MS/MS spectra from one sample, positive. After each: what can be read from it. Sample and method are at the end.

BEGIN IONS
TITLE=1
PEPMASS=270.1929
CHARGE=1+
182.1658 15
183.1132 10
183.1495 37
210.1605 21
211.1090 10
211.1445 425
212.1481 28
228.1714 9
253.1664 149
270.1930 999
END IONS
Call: C12H24N5O2+; most likely C12H23N5O2 as [M+H]+. No structure assigned. Class: Carboxylic acids and derivatives. RT 49 s.
Candidates for C12H23N5O2 [M+H]+, with the chance of each: cyclo(L-Leu-Arg), CC(C)CC1NC(=O)C(CCCNC(=N)N)NC1=O, p=43%; CCC(C)C1NC(=O)C(CCCNC(=N)N)NC1=O (in silico), p=4%; not listed, p=53%

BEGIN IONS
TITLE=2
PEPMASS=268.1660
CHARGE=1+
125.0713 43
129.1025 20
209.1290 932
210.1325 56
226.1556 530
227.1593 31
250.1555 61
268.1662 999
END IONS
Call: C13H22N3O3+; most likely C13H21N3O3 as [M+H]+. No structure assigned. Class: Carboxylic acids and derivatives. RT 55 s.
Candidates for C13H21N3O3 [M+H]+, with the chance of each: CC(=O)NCCCCC1NC(=O)C2CCCN2C1=O (in silico), p=21%; not listed, p=79%

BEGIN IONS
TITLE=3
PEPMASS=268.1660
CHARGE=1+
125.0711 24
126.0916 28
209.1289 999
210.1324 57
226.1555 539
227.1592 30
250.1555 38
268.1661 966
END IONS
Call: C13H22N3O3+; most likely C13H21N3O3 as [M+H]+. No structure assigned. Class: Carboxylic acids and derivatives. RT 81 s.
Candidates for C13H21N3O3 [M+H]+, with the chance of each: CC(=O)NCCCCC1NC(=O)C2CCCN2C1=O (in silico), p=21%; not listed, p=79%

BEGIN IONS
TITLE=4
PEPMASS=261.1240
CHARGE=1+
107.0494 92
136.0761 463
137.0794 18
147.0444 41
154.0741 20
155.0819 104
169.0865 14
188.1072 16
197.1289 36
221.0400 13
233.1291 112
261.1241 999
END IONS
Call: Formula C14H16N2O3, ion [M+H]+. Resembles cyclo(tyrosyl-prolyl) (O=C1NC(Cc2ccc(O)cc2)C(=O)N2CCCC12) but not peak for peak; possibly an isomer. (Organic acids and derivatives > Carboxylic acids and derivatives). RT 88 s.

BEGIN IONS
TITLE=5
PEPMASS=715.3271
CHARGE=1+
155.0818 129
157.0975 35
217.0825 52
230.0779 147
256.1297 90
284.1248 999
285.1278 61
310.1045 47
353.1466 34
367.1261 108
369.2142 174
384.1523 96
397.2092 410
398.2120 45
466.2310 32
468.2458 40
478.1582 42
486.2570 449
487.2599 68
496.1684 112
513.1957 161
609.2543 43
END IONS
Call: Not annotated. RT 106 s.

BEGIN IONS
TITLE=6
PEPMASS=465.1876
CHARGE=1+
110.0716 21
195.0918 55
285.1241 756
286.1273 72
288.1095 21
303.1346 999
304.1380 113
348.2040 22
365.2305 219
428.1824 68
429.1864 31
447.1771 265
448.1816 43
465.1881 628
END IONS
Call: C22H29N2O9+; most likely C22H28N2O9 as [M+H]+. No structure assigned. Class: Harmala alkaloids. RT 106 s.

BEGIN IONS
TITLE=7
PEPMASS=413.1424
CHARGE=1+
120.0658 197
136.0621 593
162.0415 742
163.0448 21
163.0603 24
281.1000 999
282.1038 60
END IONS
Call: [M+H]+, C15H20N6O8, CC(O)C(NC(=O)Nc1ncnc2c1ncn2C1OC(CO)C(O)C1O)C(=O)O, N6-Threonylcarbamoyladenosine [level 2]. Class: Nucleosides, nucleotides, and analogues / Purine nucleosides. RT 107 s.

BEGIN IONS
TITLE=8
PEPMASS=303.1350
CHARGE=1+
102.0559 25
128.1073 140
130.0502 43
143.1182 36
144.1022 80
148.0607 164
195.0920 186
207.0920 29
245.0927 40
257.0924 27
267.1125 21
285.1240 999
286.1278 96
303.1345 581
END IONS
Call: The ion is C16H19N2O4+. RT 110 s.
Candidates for C16H18N2O4 [M+H]+, with the chance of each: Aspergillspin B, OCC(O)C(O)CC(O)c1nccc2c1[nH]c1ccccc12, p=39%; not listed, p=61%

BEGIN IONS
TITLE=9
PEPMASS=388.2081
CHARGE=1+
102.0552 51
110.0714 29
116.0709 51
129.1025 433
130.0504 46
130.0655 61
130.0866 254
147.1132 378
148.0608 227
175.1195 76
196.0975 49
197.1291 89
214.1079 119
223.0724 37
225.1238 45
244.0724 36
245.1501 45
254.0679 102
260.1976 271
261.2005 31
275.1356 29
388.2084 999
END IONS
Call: C17H30N3O7+; most likely C17H29N3O7 as [M+H]+. No structure assigned. RT 112 s.

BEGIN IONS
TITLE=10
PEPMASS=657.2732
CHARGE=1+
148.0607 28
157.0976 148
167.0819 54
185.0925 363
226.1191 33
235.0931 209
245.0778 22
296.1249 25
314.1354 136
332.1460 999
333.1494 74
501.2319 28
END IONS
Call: The ion is C27H41N6O13+. Class: Peptidomimetics. RT 113 s.

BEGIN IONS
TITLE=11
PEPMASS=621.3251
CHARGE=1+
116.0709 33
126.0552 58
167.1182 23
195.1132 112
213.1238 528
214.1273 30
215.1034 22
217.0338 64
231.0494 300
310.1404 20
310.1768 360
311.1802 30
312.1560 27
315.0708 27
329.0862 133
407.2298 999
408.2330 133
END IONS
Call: Unassigned. RT 114 s.

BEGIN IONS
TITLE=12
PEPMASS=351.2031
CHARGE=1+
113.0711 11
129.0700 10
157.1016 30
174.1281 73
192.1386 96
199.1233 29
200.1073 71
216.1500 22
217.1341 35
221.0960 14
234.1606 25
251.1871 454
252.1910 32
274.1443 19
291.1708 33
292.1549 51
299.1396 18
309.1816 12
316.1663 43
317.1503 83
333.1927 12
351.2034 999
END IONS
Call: C17H27N4O4+; most likely C17H26N4O4 as [M+H]+. No structure assigned. RT 116 s.
Candidates for C17H26N4O4 [M+H]+, with the chance of each: NC(N)=NCCCC(O)C(Cc1ccccc1)NC(=O)CCC(=O)O (in silico), p=21%; not listed, p=79%

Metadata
Organism: Streptomyces sp.
MS platform: Q Exactive
Time: 14 days
Extract: methanol
Medium: ISP-2 agar
Material: culture extract
Method: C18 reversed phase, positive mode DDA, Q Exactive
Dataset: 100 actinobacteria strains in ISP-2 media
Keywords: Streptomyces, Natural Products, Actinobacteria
